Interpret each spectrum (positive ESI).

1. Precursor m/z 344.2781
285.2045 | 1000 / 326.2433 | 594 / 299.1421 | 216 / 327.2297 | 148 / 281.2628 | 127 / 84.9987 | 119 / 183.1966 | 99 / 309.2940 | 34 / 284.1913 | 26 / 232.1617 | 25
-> The ion is C19H38NO4+. Elutes at 470 s.
Fragment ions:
  m/z 285.2045 C16H29O4+ (C3H9N lost)

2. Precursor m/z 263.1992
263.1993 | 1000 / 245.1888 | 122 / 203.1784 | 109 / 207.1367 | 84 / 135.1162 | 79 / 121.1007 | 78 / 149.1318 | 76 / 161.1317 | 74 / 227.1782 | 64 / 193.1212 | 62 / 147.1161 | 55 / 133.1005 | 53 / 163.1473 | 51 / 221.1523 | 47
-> Level 3: related to FA 18:3, with -CH4 (-16.0313 Da). Formula C17H26O2, [M+H]+. Treat the relationship as a lead only. Elutes at 401 s.
Fragment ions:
  m/z 263.1993 precursor
  m/z 245.1888 C17H25O+ (H2O lost)
  m/z 227.1782 C17H23+ (2 H2O lost)
  m/z 221.1523 C14H21O2+ (C3H6 lost)
  m/z 207.1367 C13H19O2+ (C4H8 lost)
  m/z 203.1784 C15H23+ (C2H4O2 lost)
  m/z 193.1212 C12H17O2+ (C5H10 lost)
  m/z 163.1473 C12H19+
  m/z 161.1317 C12H17+
  m/z 149.1318 C11H17+
  m/z 147.1161 C11H15+
  m/z 135.1162 C10H15+
  m/z 133.1005 C10H13+
  m/z 121.1007 C9H13+

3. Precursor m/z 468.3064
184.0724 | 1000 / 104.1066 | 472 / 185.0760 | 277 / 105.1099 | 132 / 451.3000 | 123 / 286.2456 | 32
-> LPC 14:0, C22H46NO7P, [M+H]+; lysophosphatidylcholine by its class-specific fragments. Elutes at 688 s.
Fragment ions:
  m/z 184.0724 C5H15NO4P+
  m/z 104.1066 C5H14NO+

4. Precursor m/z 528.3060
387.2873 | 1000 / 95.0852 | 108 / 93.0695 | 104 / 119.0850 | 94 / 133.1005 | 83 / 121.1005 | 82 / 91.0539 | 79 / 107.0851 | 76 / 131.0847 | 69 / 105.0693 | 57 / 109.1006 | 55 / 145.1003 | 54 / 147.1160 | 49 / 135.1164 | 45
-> lysophosphatidylethanolamine; LPE 22:5; C27H46NO7P; [M+H]+. Elutes at 824 s.
Fragment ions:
  m/z 387.2873 C25H39O3+
  m/z 147.1160 C11H15+
  m/z 145.1003 C11H13+
  m/z 135.1164 C10H15+
  m/z 133.1005 C10H13+
  m/z 131.0847 C10H11+
  m/z 121.1005 C9H13+
  m/z 119.0850 C9H11+
  m/z 109.1006 C8H13+
  m/z 107.0851 C8H11+
  m/z 105.0693 C8H9+
  m/z 95.0852 C7H11+
  m/z 93.0695 C7H9+
  m/z 91.0539 C7H7+

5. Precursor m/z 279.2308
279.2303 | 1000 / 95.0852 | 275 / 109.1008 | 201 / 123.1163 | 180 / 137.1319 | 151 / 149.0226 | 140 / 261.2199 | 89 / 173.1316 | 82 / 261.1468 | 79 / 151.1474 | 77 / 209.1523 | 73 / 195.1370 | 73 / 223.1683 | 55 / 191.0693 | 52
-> The ion is C18H31O2+. Elutes at 463 s.
Fragment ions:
  m/z 279.2303 precursor
  m/z 261.2199 C18H29O+ (H2O lost)
  m/z 223.1683 C14H23O2+ (C4H8 lost)
  m/z 209.1523 C13H21O2+ (C5H10 lost)
  m/z 195.1370 C12H19O2+ (C6H12 lost)
  m/z 151.1474 C11H19+
  m/z 137.1319 C10H17+
  m/z 123.1163 C9H15+
  m/z 109.1008 C8H13+
  m/z 95.0852 C7H11+

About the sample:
Organism or sample type: Mus musculus
Mass spectrometer: LTQ Orbitrap Velos Pro
Material: lung
Time: 7 days
Method: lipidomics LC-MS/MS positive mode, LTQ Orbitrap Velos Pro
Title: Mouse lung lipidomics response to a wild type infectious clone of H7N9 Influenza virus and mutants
